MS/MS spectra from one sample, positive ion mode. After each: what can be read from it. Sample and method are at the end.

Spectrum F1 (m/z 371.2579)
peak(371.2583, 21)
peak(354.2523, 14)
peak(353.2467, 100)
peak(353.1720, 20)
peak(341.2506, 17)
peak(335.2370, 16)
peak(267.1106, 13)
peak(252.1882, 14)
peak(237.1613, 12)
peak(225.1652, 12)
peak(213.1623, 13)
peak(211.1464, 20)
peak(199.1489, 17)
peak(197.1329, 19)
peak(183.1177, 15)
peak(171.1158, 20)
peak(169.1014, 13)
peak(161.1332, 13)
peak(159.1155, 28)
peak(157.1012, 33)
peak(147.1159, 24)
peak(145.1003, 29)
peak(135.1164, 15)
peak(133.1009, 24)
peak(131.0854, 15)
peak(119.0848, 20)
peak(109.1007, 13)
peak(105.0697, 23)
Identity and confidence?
Ion formula probably C24H35O3+. Eluted at 4.4 min.
Annotated peaks: 371.2583 = precursor; 353.2467 = C24H33O2+ (loss of H2O); 335.2370 = C24H31O+ (loss of 2 H2O); 237.1613 = C18H21+; 225.1652 = C17H21+; 213.1623 = C16H21+; 211.1464 = C16H19+; 199.1489 = C15H19+; 197.1329 = C15H17+; 183.1177 = C14H15+; 171.1158 = C13H15+; 169.1014 = C13H13+; 161.1332 = C12H17+; 159.1155 = C12H15+; 157.1012 = C12H13+; 147.1159 = C11H15+; 145.1003 = C11H13+; 135.1164 = C10H15+; 133.1009 = C10H13+; 131.0854 = C10H11+; 119.0848 = C9H11+; 109.1007 = C8H13+; 105.0697 = C8H9+

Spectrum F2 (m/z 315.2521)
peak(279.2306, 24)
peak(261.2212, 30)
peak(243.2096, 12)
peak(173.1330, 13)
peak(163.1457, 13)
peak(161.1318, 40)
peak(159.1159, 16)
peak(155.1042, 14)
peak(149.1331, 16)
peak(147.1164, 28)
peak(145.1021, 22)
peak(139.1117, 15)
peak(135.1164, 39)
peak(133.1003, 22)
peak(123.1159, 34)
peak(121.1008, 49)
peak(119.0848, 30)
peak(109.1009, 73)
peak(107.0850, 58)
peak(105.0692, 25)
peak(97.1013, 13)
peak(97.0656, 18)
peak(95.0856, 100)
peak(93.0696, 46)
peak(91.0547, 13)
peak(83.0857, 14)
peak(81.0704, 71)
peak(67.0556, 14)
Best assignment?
C18H35O4+; most likely C18H34O4 as [M+H]+. No structure assigned. Class: Fatty Acyls. Eluted at 5.7 min.
Annotated peaks: 279.2306 = C18H31O2+ (loss of 2 H2O); 261.2212 = C18H29O+ (loss of 3 H2O); 243.2096 = C18H27+ (loss of H8O4); 173.1330 = C13H17+; 163.1457 = C12H19+; 161.1318 = C12H17+; 159.1159 = C12H15+; 149.1331 = C11H17+; 147.1164 = C11H15+; 145.1021 = C11H13+; 139.1117 = C9H15O+; 135.1164 = C10H15+; 133.1003 = C10H13+; 123.1159 = C9H15+; 121.1008 = C9H13+; 119.0848 = C9H11+; 109.1009 = C8H13+; 107.0850 = C8H11+; 105.0692 = C8H9+; 97.1013 = C7H13+; 97.0656 = C6H9O+; 95.0856 = C7H11+; 93.0696 = C7H9+; 91.0547 = C7H7+; 83.0857 = C6H11+; 81.0704 = C6H9+; 67.0556 = C5H7+

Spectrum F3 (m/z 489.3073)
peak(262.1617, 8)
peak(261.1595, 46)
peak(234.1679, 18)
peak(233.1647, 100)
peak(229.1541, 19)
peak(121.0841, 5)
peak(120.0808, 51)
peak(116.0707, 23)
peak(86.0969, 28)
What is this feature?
C26H41N4O5+; most likely C26H40N4O5 as [M+H]+. No structure assigned. Class: Polypeptides. Eluted at 4.0 min.
Annotated peaks: 261.1595 = C15H21N2O2+; 233.1647 = C14H21N2O+; 229.1541 = C11H21N2O3+; 120.0808 = C8H10N+; 116.0707 = C5H10NO2+; 86.0969 = C5H12N+

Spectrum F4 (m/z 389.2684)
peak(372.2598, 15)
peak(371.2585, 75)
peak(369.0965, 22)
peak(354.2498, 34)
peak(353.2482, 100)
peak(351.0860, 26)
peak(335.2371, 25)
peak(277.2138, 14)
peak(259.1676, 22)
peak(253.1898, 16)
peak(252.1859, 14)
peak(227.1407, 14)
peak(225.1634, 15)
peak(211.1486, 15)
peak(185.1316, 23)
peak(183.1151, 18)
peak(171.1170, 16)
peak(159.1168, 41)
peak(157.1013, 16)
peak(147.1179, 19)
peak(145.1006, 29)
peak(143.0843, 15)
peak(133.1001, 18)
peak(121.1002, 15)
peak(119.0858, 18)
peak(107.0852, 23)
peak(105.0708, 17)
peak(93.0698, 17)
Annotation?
The ion is C24H37O4+. Eluted at 4.6 min.
Annotated peaks: 371.2585 = C24H35O3+ (loss of H2O); 353.2482 = C24H33O2+ (loss of 2 H2O); 335.2371 = C24H31O+ (loss of 3 H2O); 277.2138 = C18H29O2+; 259.1676 = C17H23O2+; 227.1407 = C16H19O+; 225.1634 = C17H21+; 211.1486 = C16H19+; 185.1316 = C14H17+; 183.1151 = C14H15+; 171.1170 = C13H15+; 159.1168 = C12H15+; 157.1013 = C12H13+; 147.1179 = C11H15+; 145.1006 = C11H13+; 143.0843 = C11H11+; 133.1001 = C10H13+; 121.1002 = C9H13+; 119.0858 = C9H11+; 107.0852 = C8H11+; 105.0708 = C8H9+; 93.0698 = C7H9+

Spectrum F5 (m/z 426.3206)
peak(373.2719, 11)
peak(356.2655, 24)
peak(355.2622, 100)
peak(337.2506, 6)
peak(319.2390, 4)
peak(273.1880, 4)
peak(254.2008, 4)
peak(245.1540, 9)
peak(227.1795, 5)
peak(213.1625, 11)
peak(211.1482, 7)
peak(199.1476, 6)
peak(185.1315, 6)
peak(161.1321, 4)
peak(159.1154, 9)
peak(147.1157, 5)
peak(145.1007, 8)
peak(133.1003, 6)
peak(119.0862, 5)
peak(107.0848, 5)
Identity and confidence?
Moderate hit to cholic acid, CC(CCC(=O)O)C1CCC2C3C(O)CC4CC(O)CCC4(C)C3CC(O)C12C; C24H40O5 as [M+NH4]+. The formula is firmer than the structure. Compound class: Lipids and lipid-like molecules > Steroids and steroid derivatives. Eluted at 5.3 min.
Annotated peaks: 373.2719 = C24H37O3+ (loss of 2 H2O + NH3); 355.2622 = C24H35O2+ (loss of H9NO3); 337.2506 = C24H33O+ (loss of H11NO4); 227.1795 = C17H23+; 213.1625 = C16H21+; 199.1476 = C15H19+; 185.1315 = C14H17+; 161.1321 = C12H17+; 159.1154 = C12H15+; 147.1157 = C11H15+; 145.1007 = C11H13+; 133.1003 = C10H13+; 119.0862 = C9H11+; 107.0848 = C8H11+

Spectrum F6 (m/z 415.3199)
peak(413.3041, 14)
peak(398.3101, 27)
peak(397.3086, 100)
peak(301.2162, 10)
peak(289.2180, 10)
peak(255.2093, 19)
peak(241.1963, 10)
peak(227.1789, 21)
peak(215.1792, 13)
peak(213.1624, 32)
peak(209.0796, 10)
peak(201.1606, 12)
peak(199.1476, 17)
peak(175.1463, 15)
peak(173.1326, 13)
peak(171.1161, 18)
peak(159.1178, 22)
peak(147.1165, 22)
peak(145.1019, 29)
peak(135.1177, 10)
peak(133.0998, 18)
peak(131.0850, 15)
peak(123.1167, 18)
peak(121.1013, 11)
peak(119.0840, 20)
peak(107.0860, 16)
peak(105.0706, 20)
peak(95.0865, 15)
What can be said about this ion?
Putatively trihydroxycholestanoic acid (C27H46O5, [M+H-2H2O]+): C1CC(C(C)CCCC(C)C(=O)O)C2(C)C(O)CC3C(C(O)CC4CC(O)CCC43C)C12. Eluted at 5.3 min.
Annotated peaks: 397.3086 = C27H41O2+ (loss of H2O); 301.2162 = C20H29O2+; 289.2180 = C19H29O2+; 255.2093 = C19H27+; 241.1963 = C18H25+; 227.1789 = C17H23+; 215.1792 = C16H23+; 213.1624 = C16H21+; 199.1476 = C15H19+; 175.1463 = C13H19+; 173.1326 = C13H17+; 171.1161 = C13H15+; 159.1178 = C12H15+; 147.1165 = C11H15+; 145.1019 = C11H13+; 135.1177 = C10H15+; 133.0998 = C10H13+; 131.0850 = C10H11+; 123.1167 = C9H15+; 121.1013 = C9H13+; 119.0840 = C9H11+; 107.0860 = C8H11+; 105.0706 = C8H9+; 95.0865 = C7H11+

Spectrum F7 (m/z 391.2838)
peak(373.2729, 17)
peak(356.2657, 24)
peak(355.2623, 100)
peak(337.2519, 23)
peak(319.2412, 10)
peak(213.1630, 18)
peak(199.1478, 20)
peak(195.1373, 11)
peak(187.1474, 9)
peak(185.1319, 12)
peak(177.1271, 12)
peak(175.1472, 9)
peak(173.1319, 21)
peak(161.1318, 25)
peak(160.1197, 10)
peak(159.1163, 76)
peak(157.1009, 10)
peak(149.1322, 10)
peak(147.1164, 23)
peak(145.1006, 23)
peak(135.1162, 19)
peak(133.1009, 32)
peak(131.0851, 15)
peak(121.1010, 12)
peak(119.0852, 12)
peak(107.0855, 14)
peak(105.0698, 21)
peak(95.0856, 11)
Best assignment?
C24H39O4+; most likely C24H38O4 as [M+H]+. No structure assigned. Class: Steroids and steroid derivatives. Eluted at 5.1 min.
Annotated peaks: 373.2729 = C24H37O3+ (loss of H2O); 355.2623 = C24H35O2+ (loss of 2 H2O); 337.2519 = C24H33O+ (loss of 3 H2O); 319.2412 = C24H31+ (loss of H8O4); 213.1630 = C16H21+; 199.1478 = C15H19+; 195.1373 = C12H19O2+; 187.1474 = C14H19+; 185.1319 = C14H17+; 177.1271 = C12H17O+; 175.1472 = C13H19+; 173.1319 = C13H17+; 161.1318 = C12H17+; 159.1163 = C12H15+; 157.1009 = C12H13+; 149.1322 = C11H17+; 147.1164 = C11H15+; 145.1006 = C11H13+; 135.1162 = C10H15+; 133.1009 = C10H13+; 131.0851 = C10H11+; 121.1010 = C9H13+; 119.0852 = C9H11+; 107.0855 = C8H11+; 105.0698 = C8H9+; 95.0856 = C7H11+
Structure candidates, most likely first: CC(CCC(=O)O)C1CCC2C3CC(=O)C4CC(O)CCC4(C)C3CCC12C as [M+H]+ 16%; 3beta,7beta-Dihydroxychol-5-en-24-oic Acid, CC(CCC(=O)O)C1CCC2C3C(O)C=C4CC(O)CCC4(C)C3CCC12C as [M+H]+ 6%; Muricholic acid, CC(CCC(=O)O)C1CCC2C3C(O)C(O)C4CC(O)CCC4(C)C3CCC12C as [M+H-H2O]+ 4%; 12alpha-hydroxy-3-oxo-5beta-cholan-24-oate, CC(CCC(=O)O)C1CCC2C3CCC4CC(=O)CCC4(C)C3CC(O)C12C as [M+H]+ 4%; something else 70%

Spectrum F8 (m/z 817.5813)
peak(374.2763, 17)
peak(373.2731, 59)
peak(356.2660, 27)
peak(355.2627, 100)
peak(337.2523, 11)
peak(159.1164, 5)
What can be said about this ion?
The ion is C48H81O10+. Class: Steroids and steroid derivatives. Eluted at 4.9 min.
Annotated peaks: 373.2731 = C24H37O3+; 355.2627 = C24H35O2+; 337.2523 = C24H33O+; 159.1164 = C12H15+
Structure candidates for C24H40O5 [2M+H]+, most likely first: cholic acid, CC(CCC(=O)O)C1CCC2C3C(O)CC4CC(O)CCC4(C)C3CC(O)C12C 30%; something else 70%

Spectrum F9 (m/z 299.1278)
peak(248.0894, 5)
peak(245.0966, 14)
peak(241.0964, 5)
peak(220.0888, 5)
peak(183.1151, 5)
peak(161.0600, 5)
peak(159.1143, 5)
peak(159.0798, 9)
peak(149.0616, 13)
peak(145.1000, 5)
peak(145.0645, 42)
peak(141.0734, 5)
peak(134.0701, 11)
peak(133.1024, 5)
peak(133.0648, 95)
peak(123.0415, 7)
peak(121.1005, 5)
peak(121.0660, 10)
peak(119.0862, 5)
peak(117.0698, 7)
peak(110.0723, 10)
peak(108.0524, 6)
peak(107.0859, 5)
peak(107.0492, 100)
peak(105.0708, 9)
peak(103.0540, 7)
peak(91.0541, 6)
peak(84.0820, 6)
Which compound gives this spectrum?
[M+H]+ of C18H18O4. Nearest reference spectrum Enterolactone, O=C1OCC(Cc2cccc(O)c2)C1Cc1cccc(O)c1; the fit is partial, so an isomer is as likely. Belongs to Lignans, neolignans and related compounds > Furanoid lignans. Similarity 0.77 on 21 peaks. Eluted at 4.0 min.
Annotated peaks: 245.0966 = C18H13O+ (loss of 3 H2O); 161.0600 = C10H9O2+; 159.0798 = C11H11O+; 145.0645 = C10H9O+; 133.0648 = C9H9O+; 121.0660 = C8H9O+; 117.0698 = C9H9+; 107.0492 = C7H7O+; 105.0708 = C8H9+; 103.0540 = C8H7+; 91.0541 = C7H7+

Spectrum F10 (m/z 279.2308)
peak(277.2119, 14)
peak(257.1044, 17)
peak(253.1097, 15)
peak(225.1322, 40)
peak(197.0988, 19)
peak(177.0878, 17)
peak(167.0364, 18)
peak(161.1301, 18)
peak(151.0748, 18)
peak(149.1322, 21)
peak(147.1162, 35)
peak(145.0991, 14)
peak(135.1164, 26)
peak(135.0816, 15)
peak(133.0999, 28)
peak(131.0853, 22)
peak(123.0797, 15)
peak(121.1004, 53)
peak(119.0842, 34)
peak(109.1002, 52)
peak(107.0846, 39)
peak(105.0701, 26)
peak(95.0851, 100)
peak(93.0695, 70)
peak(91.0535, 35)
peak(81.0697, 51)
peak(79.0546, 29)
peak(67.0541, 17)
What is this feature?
The ion is C18H31O2+. Eluted at 5.7 min.
Annotated peaks: 161.1301 = C12H17+; 151.0748 = C9H11O2+; 149.1322 = C11H17+; 147.1162 = C11H15+; 145.0991 = C11H13+; 135.1164 = C10H15+; 135.0816 = C9H11O+; 133.0999 = C10H13+; 131.0853 = C10H11+; 123.0797 = C8H11O+; 121.1004 = C9H13+; 119.0842 = C9H11+; 109.1002 = C8H13+; 107.0846 = C8H11+; 105.0701 = C8H9+; 95.0851 = C7H11+; 93.0695 = C7H9+; 91.0535 = C7H7+; 81.0697 = C6H9+; 79.0546 = C6H7+; 67.0541 = C5H7+

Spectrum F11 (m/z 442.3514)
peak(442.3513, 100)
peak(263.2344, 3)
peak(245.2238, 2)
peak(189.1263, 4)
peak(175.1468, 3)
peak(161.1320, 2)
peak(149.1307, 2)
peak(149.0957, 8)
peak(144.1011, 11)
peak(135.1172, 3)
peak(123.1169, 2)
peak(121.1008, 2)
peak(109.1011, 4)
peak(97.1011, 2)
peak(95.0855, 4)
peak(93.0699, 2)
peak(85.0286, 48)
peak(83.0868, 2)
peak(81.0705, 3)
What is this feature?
CAR 18:1;O, C25H47NO5, [M+H]+; acylcarnitine by its class-specific fragments. Eluted at 5.6 min.
Annotated peaks: 442.3513 = precursor; 263.2344 = C18H31O+; 189.1263 = C13H17O+; 175.1468 = C13H19+; 161.1320 = C12H17+; 149.1307 = C11H17+; 149.0957 = C10H13O+; 144.1011 = C7H14NO2+; 135.1172 = C10H15+; 123.1169 = C9H15+; 121.1008 = C9H13+; 109.1011 = C8H13+; 97.1011 = C7H13+; 95.0855 = C7H11+; 93.0699 = C7H9+; 85.0286 = C4H5O2+; 83.0868 = C6H11+; 81.0705 = C6H9+

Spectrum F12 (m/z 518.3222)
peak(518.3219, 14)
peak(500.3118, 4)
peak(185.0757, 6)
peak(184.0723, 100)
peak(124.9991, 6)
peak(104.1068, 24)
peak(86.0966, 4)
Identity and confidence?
[M+H]+ of LPC 18:3, C26H48NO7P (rule-based lipid annotation). Eluted at 6.1 min.
Annotated peaks: 518.3219 = precursor; 500.3118 = C26H47NO6P+ (loss of H2O); 184.0723 = C5H15NO4P+; 124.9991 = C2H6O4P+; 104.1068 = C5H14NO+; 86.0966 = C5H12N+

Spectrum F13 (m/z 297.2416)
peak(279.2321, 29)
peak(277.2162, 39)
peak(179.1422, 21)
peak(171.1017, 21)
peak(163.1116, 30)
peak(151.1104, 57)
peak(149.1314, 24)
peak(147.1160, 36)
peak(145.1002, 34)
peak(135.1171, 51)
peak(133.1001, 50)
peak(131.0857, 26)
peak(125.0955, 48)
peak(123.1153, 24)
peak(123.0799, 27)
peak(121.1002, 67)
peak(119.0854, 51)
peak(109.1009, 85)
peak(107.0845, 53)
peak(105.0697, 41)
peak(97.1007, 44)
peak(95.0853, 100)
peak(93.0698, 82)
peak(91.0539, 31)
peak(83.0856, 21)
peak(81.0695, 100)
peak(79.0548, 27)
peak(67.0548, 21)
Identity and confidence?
The ion is C18H33O3+. Eluted at 5.7 min.
Annotated peaks: 279.2321 = C18H31O2+ (loss of H2O); 179.1422 = C12H19O+; 171.1017 = C9H15O3+; 163.1116 = C11H15O+; 151.1104 = C10H15O+; 149.1314 = C11H17+; 147.1160 = C11H15+; 145.1002 = C11H13+; 135.1171 = C10H15+; 133.1001 = C10H13+; 131.0857 = C10H11+; 125.0955 = C8H13O+; 123.1153 = C9H15+; 123.0799 = C8H11O+; 121.1002 = C9H13+; 119.0854 = C9H11+; 109.1009 = C8H13+; 107.0845 = C8H11+; 105.0697 = C8H9+; 97.1007 = C7H13+; 95.0853 = C7H11+; 93.0698 = C7H9+; 91.0539 = C7H7+; 83.0856 = C6H11+; 81.0695 = C6H9+; 79.0548 = C6H7+; 67.0548 = C5H7+

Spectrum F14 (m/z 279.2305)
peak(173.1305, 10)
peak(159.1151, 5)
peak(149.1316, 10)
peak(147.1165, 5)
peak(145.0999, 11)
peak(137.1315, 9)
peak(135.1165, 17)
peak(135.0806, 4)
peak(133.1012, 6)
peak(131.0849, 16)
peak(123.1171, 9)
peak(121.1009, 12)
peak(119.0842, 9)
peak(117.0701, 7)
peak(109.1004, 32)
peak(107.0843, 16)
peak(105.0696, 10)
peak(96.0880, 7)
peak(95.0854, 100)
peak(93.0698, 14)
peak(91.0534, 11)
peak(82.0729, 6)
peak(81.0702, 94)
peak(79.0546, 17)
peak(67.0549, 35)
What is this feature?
The ion is C18H31O2+. Class: Fatty Acyls. Eluted at 6.6 min.
Annotated peaks: 149.1316 = C11H17+; 147.1165 = C11H15+; 145.0999 = C11H13+; 137.1315 = C10H17+; 135.1165 = C10H15+; 135.0806 = C9H11O+; 133.1012 = C10H13+; 131.0849 = C10H11+; 123.1171 = C9H15+; 121.1009 = C9H13+; 119.0842 = C9H11+; 117.0701 = C9H9+; 109.1004 = C8H13+; 107.0843 = C8H11+; 105.0696 = C8H9+; 95.0854 = C7H11+; 93.0698 = C7H9+; 91.0534 = C7H7+; 81.0702 = C6H9+; 79.0546 = C6H7+; 67.0549 = C5H7+

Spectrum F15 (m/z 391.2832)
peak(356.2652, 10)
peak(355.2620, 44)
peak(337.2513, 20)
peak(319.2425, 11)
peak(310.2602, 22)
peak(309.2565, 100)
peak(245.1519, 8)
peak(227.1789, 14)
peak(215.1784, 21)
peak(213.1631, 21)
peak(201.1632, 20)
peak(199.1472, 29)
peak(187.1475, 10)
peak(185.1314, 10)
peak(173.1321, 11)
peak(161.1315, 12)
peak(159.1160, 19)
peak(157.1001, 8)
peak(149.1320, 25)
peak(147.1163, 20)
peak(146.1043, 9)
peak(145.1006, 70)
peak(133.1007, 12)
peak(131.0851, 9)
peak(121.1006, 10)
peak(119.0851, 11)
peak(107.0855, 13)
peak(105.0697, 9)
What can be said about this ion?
12-Ketolithocholic acid, C24H38O4, [M+H]+, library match (level 2). SMILES CC(CCC(=O)O)C1CCC2C3CCC4CC(O)CCC4(C)C3CC(=O)C12C. Eluted at 5.8 min.
Annotated peaks: 355.2620 = C24H35O2+ (loss of 2 H2O); 337.2513 = C24H33O+ (loss of 3 H2O); 319.2425 = C24H31+ (loss of H8O4); 309.2565 = C23H33+ (loss of CH6O4); 245.1519 = C16H21O2+; 227.1789 = C17H23+; 215.1784 = C16H23+; 213.1631 = C16H21+; 201.1632 = C15H21+; 199.1472 = C15H19+; 187.1475 = C14H19+; 185.1314 = C14H17+; 173.1321 = C13H17+; 161.1315 = C12H17+; 159.1160 = C12H15+; 157.1001 = C12H13+; 149.1320 = C11H17+; 147.1163 = C11H15+; 145.1006 = C11H13+; 133.1007 = C10H13+; 131.0851 = C10H11+; 121.1006 = C9H13+; 119.0851 = C9H11+; 107.0855 = C8H11+; 105.0697 = C8H9+

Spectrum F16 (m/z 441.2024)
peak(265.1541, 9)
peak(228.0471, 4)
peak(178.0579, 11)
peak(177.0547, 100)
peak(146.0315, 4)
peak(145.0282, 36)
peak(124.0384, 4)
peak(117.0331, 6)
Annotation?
Level 3: C24H28N2O6 | [M+H]+ | Diferuloyl putrescine or isomer | COc1cc(C=CC(=O)NCCCCNC(=O)C=Cc2ccc(O)c(OC)c2)ccc1O. Eluted at 4.1 min.
Annotated peaks: 265.1541 = C14H21N2O3+; 177.0547 = C10H9O3+; 145.0282 = C9H5O2+; 117.0331 = C8H5O+

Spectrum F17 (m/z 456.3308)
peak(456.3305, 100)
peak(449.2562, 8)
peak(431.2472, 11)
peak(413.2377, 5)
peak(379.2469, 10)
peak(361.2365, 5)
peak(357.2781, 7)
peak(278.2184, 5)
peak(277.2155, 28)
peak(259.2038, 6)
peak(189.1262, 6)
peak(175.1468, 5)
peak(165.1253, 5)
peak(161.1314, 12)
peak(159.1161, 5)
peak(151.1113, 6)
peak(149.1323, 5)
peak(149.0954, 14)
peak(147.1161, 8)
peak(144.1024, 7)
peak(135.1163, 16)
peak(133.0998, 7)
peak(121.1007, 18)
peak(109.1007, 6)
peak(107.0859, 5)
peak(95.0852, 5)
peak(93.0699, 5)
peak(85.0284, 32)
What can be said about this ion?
Fragments are those of a acylcarnitine. Mass fits CAR 18:2;O2, C25H45NO6, as [M+H]+. Eluted at 5.5 min.
Annotated peaks: 456.3305 = precursor; 379.2469 = C22H35O5+ (loss of C3H11NO); 361.2365 = C22H33O4+ (loss of C3H13NO2); 357.2781 = C24H37O2+ (loss of CH9NO4); 277.2155 = C18H29O2+; 189.1262 = C13H17O+; 175.1468 = C13H19+; 165.1253 = C11H17O+; 161.1314 = C12H17+; 159.1161 = C12H15+; 151.1113 = C10H15O+; 149.1323 = C11H17+; 149.0954 = C10H13O+; 147.1161 = C11H15+; 144.1024 = C7H14NO2+; 135.1163 = C10H15+; 133.0998 = C10H13+; 121.1007 = C9H13+; 109.1007 = C8H13+; 107.0859 = C8H11+; 95.0852 = C7H11+; 93.0699 = C7H9+; 85.0284 = C4H5O2+

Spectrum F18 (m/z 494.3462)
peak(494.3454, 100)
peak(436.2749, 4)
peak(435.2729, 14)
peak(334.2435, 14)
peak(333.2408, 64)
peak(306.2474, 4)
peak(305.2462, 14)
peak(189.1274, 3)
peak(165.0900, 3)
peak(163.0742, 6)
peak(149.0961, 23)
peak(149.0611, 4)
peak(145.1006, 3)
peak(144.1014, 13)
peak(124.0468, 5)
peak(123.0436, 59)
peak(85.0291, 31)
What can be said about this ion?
[M+H]+ of CAR 21:4;O2, C28H47NO6 (rule-based lipid annotation). Eluted at 5.5 min.
Annotated peaks: 494.3454 = precursor; 435.2729 = C25H39O6+ (loss of C3H9N); 333.2408 = C21H33O3+; 305.2462 = C20H33O2+; 189.1274 = C13H17O+; 165.0900 = C10H13O2+; 163.0742 = C10H11O2+; 149.0961 = C10H13O+; 145.1006 = C11H13+; 144.1014 = C7H14NO2+; 123.0436 = C7H7O2+; 85.0291 = C4H5O2+

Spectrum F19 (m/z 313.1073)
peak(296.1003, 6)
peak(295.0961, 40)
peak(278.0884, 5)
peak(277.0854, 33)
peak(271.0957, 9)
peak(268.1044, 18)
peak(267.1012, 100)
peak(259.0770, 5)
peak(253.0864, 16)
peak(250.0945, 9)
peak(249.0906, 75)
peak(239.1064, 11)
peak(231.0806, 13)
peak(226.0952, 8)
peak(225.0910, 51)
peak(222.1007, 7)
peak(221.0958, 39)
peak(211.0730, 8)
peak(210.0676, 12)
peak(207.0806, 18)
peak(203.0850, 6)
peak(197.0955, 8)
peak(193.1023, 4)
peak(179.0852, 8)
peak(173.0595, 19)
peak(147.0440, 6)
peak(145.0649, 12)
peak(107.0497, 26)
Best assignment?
The ion is C18H17O5+. Eluted at 3.8 min.
Annotated peaks: 295.0961 = C18H15O4+ (loss of H2O); 277.0854 = C18H13O3+ (loss of 2 H2O); 271.0957 = C16H15O4+ (loss of C2H2O); 267.1012 = C17H15O3+ (loss of CH2O2); 259.0770 = C18H11O2+ (loss of 3 H2O); 253.0864 = C16H13O3+ (loss of C2H4O2); 249.0906 = C17H13O2+ (loss of CH2O2 + H2O); 239.1064 = C16H15O2+ (loss of C2H2O3); 231.0806 = C17H11O+ (loss of CH6O4); 225.0910 = C15H13O2+ (loss of C3H4O3); 221.0958 = C16H13O+ (loss of C2H4O4); 211.0730 = C14H11O2+; 207.0806 = C15H11O+; 203.0850 = C16H11+; 197.0955 = C14H13O+; 193.1023 = C15H13+; 179.0852 = C14H11+; 173.0595 = C11H9O2+; 147.0440 = C9H7O2+; 145.0649 = C10H9O+; 107.0497 = C7H7O+

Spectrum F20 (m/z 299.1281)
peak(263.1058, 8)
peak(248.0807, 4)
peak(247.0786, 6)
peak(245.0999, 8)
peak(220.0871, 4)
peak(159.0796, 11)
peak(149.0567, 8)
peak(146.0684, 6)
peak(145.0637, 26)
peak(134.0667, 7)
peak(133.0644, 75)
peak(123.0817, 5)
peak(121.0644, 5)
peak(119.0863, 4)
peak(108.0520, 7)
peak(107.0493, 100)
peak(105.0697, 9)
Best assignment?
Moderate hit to Enterolactone, c1c(O)cccc1CC1COC(=O)C1Cc1cccc(O)c1; C18H18O4 as [M+H]+. The formula is firmer than the structure. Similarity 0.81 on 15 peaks. Eluted at 4.6 min.
Annotated peaks: 263.1058 = C18H15O2+ (loss of 2 H2O); 159.0796 = C11H11O+; 145.0637 = C10H9O+; 133.0644 = C9H9O+; 121.0644 = C8H9O+; 107.0493 = C7H7O+; 105.0697 = C8H9+

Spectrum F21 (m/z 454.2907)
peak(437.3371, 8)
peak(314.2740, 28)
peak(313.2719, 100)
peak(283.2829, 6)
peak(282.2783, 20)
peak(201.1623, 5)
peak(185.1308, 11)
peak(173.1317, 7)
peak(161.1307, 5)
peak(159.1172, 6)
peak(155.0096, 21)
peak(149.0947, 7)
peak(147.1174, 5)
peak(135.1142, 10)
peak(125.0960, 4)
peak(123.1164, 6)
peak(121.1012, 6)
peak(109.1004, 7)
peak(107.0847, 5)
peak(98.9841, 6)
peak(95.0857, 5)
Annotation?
LPE 16:0, C21H44NO7P, [M+H]+; lysophosphatidylethanolamine by its class-specific fragments. Eluted at 6.5 min.
Annotated peaks: 313.2719 = C19H37O3+; 282.2783 = C18H36NO+; 201.1623 = C15H21+; 185.1308 = C14H17+; 173.1317 = C13H17+; 161.1307 = C12H17+; 159.1172 = C12H15+; 155.0096 = C3H8O5P+; 149.0947 = C10H13O+; 147.1174 = C11H15+; 125.0960 = C8H13O+; 123.1164 = C9H15+; 121.1012 = C9H13+; 109.1004 = C8H13+; 107.0847 = C8H11+; 98.9841 = H4O4P+; 95.0857 = C7H11+

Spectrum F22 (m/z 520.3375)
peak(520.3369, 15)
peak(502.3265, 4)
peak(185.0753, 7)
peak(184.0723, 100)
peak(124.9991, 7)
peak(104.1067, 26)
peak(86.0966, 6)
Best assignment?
LPC 18:2, C26H50NO7P, [M+H]+; lysophosphatidylcholine by its class-specific fragments. Eluted at 6.4 min.
Annotated peaks: 520.3369 = precursor; 502.3265 = C26H49NO6P+ (loss of H2O); 184.0723 = C5H15NO4P+; 124.9991 = C2H6O4P+; 104.1067 = C5H14NO+; 86.0966 = C5H12N+

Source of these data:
Sample origin: Mus musculus
MS platform: maXis
Preparation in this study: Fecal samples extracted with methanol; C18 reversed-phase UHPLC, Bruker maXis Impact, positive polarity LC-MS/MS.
Extract: methanol
Method: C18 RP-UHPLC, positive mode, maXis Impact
Material: feces
Dataset: SEED Mouse Fecal
Keywords: mouse, fecal, SEED
MassIVE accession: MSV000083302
